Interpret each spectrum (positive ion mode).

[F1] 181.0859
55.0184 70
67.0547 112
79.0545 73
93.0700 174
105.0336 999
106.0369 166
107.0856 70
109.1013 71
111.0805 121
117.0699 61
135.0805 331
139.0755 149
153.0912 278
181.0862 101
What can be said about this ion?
Composition C10H13O3+; not identified further. Retention 154 s.

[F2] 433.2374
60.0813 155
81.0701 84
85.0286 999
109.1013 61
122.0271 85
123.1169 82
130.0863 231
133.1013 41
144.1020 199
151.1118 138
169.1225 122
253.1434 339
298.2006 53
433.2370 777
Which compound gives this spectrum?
Ion C20H37N2O6S+, likely [M+H]+ of C20H36N2O6S; structure open. Retention 152 s.
Candidates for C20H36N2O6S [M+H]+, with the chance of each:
  0.14 CCCCCC=CC(CC(=O)OC(CC(=O)[O-])C[N+](C)(C)C)SCC(N)C(=O)O (in silico)
  0.03 CCCCCC=CC(CC(=O)OC(CCC(=O)[O-])[N+](C)(C)C)SCC(N)C(=O)O (in silico)
  0.83 something else

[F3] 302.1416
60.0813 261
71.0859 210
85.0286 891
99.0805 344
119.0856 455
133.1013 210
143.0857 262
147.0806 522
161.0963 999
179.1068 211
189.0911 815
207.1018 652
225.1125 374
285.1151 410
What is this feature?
Composition C14H24NO4S+; not identified further. Retention 154 s.

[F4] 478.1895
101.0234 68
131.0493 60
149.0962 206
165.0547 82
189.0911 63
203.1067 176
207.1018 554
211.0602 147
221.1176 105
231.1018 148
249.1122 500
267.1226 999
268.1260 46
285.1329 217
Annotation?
Ion C20H32NO12+, likely [M+NH4]+ of C20H28O12; structure open. Retention 156 s.

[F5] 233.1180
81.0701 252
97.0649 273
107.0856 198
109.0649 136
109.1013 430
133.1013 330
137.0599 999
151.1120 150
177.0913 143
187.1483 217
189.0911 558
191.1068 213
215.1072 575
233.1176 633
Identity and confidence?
Composition C14H17O3+; not identified further. Retention 163 s.

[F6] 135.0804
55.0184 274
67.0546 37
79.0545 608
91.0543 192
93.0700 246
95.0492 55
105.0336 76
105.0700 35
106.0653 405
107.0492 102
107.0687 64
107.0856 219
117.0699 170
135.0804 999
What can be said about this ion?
Composition C9H11O+; not identified further. Retention 152 s.

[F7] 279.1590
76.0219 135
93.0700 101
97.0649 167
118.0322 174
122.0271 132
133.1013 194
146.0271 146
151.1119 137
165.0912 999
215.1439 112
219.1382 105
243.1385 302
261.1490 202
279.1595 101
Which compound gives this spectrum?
Composition C16H23O4+; not identified further. Retention 155 s.

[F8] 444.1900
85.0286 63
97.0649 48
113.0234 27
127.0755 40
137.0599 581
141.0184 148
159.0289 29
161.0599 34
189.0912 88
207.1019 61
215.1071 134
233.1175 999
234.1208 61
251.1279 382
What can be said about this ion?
Ion C20H30NO10+, likely [M+NH4]+ of C20H26O10; structure open. Class: Organooxygen compounds. Retention 161 s.
Candidates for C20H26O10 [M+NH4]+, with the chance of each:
  0.14 delta-CEHC glucuronide, Cc1cc(OC2OC(C(=O)O)C(O)C(O)C2O)cc2c1OC(C)(CCC(=O)O)CC2
  0.86 something else

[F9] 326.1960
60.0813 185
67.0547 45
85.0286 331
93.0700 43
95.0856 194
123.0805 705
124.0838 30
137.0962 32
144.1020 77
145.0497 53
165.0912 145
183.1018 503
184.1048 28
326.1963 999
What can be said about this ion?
Fragments are those of a acylcarnitine. Mass fits CAR 10:3;O, C17H27NO5, as [M+H]+. Retention 162 s.

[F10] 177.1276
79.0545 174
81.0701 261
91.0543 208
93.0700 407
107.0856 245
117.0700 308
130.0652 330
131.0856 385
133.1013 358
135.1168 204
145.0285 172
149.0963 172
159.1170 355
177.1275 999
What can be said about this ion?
Composition C12H17O+; not identified further. Possibly formed in the source. Retention 151 s.

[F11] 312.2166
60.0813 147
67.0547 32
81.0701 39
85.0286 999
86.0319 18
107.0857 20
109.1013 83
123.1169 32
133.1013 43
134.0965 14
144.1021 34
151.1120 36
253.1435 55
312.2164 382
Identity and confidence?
Fragments are those of a acylcarnitine. Mass fits CAR 10:2, C17H29NO4, as [M+H]+. The chain is known only by its carbons and double bonds. Retention 152 s.

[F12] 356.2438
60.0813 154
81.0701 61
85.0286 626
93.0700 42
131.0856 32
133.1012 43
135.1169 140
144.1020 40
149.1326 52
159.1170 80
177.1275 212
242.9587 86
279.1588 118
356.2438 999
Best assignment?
Fragments are those of a acylcarnitine. Mass fits CAR 12:2;O, C19H33NO5, as [M+H]+. The places of the oxygens and of any double bond are not determined. Retention 155 s.

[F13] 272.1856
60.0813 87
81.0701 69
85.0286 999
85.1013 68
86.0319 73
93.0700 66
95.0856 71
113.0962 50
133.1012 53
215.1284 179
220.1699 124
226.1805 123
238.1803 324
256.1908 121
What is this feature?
Composition C14H26NO4+; not identified further. Class: Fatty Acyls. Retention 157 s.

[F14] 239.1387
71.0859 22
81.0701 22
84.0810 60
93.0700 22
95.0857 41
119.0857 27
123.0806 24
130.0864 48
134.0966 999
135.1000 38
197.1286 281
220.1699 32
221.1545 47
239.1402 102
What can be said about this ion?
Ion C12H19N2O3+, likely [M+H]+ of C12H18N2O3; structure open. Class: Carboxylic acids and derivatives. Retention 160 s.
Candidates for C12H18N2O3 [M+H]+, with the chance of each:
  0.20 CC(=O)NC(CCCCn1cccc1)C(=O)O (in silico)
  0.80 something else

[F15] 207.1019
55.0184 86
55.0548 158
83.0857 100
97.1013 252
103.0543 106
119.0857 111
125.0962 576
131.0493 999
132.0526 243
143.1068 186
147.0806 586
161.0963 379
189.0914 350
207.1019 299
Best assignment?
Composition C12H15O3+; not identified further. Retention 162 s.

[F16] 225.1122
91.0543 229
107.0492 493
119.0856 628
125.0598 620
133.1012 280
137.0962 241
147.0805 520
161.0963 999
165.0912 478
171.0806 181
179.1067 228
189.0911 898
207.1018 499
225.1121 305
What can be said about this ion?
Composition C12H17O4+; not identified further. Retention 163 s.

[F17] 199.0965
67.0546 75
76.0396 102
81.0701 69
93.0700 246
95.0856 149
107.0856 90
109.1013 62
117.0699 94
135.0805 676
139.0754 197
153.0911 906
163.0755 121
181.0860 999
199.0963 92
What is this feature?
Ion C10H15O4+, likely [M+H]+ of C10H14O4; structure open. Retention 152 s.

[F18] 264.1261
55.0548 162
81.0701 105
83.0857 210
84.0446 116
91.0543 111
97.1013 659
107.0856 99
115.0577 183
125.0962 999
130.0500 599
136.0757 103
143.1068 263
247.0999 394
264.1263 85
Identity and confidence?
Ion C11H22NO4S+, likely [M+H]+ of C11H21NO4S; structure open. Class: Carboxylic acids and derivatives. Retention 157 s.
Candidates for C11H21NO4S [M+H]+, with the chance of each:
  0.13 CCCCCC(CC(=O)O)SCC(N)C(=O)O (in silico)
  0.10 8-(2-amino-2-carboxyethyl)sulfanyloctanoic acid, NC(CSCCCCCCCC(=O)O)C(=O)O
  0.77 something else

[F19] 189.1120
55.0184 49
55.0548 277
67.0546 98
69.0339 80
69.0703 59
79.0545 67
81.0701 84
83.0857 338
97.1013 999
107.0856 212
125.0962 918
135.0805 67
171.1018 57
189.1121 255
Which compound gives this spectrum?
Ion C9H17O4+, likely [M+H]+ of C9H16O4; structure open. Retention 165 s.
Candidates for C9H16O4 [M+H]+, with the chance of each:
  0.43 Azelaic acid, O=C(O)CCCCCCCC(=O)O
  0.03 3-ethylheptanedioic acid, CCC(CCCC(=O)O)CC(=O)O
  0.03 3,4-dimethylheptanedioic acid, CC(CCC(=O)O)C(C)CC(=O)O
  0.51 something else

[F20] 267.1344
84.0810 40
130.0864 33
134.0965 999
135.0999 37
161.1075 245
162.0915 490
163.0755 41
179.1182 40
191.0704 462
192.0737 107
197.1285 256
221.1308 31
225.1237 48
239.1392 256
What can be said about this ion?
Ion C13H19N2O4+, likely [M+H]+ of C13H18N2O4; structure open. Retention 151 s.
Candidates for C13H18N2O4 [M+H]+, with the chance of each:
  0.13 CC(=O)NC(CCCCn1cccc1C=O)C(=O)O (in silico)
  0.87 something else

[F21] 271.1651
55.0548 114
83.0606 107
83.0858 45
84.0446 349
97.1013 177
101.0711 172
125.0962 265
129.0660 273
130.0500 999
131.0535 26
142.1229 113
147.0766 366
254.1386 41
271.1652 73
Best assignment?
Composition C13H23N2O4+; not identified further. Class: Carboxylic acids and derivatives. Retention 161 s.

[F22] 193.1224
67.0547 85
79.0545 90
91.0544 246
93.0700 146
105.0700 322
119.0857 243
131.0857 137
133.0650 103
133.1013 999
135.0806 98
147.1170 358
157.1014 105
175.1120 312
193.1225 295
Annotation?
Composition C12H17O2+; not identified further. Retention 157 s.

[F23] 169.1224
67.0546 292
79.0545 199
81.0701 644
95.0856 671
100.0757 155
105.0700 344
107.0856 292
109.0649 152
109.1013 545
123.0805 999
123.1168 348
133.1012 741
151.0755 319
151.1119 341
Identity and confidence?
Composition C10H17O2+; not identified further. Retention 151 s.

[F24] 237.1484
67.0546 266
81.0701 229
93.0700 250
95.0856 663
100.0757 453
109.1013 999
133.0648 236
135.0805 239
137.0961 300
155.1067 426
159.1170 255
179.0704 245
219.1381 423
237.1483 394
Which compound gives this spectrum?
Composition C14H21O3+; not identified further. Retention 155 s.

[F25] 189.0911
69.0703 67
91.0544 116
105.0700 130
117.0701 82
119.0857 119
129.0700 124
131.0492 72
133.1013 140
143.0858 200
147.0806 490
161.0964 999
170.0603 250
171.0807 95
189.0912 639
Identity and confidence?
Composition C12H13O2+; not identified further. Retention 160 s.

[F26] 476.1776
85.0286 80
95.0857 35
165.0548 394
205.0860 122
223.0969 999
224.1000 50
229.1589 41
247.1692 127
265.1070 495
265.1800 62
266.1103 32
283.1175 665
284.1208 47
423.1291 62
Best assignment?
Ion C20H30NO12+, likely [M+NH4]+ of C20H26O12; structure open. Retention 164 s.

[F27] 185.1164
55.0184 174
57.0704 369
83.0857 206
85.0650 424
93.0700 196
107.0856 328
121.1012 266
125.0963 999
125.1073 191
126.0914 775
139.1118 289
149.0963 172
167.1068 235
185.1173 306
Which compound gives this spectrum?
Composition C10H17O3+; not identified further. Retention 153 s.

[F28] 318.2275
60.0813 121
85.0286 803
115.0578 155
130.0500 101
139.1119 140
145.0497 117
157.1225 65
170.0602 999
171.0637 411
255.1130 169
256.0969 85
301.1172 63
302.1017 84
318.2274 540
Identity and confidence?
Level 3: CAR 9:0;O | C16H31NO5 | [M+H]+. Retention 164 s.

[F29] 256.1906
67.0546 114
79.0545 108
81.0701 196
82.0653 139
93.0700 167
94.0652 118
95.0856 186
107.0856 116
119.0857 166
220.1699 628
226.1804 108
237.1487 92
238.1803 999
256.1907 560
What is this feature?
Composition C14H26NO3+; not identified further. Retention 160 s.

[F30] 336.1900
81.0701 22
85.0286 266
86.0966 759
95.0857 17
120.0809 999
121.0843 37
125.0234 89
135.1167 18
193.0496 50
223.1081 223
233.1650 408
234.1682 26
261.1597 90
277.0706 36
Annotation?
Ion C17H26N3O4+, likely [M+H]+ of C17H25N3O4; structure open. Class: Polypeptides. Retention 155 s.
Candidates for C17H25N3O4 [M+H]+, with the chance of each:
  0.48 Ile-Phe-Gly, CCC(C)C(N)C(=O)NC(Cc1ccccc1)C(=O)NCC(=O)O
  0.52 something else

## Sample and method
Organism: Homo sapiens
Instrument: Q Exactive
Clinical group: healthy
Extract: methanol
Method: C18 positive ESI, Q Exactive
Material: urine
Dataset: Amerindians UrbanizationGradient
Accession: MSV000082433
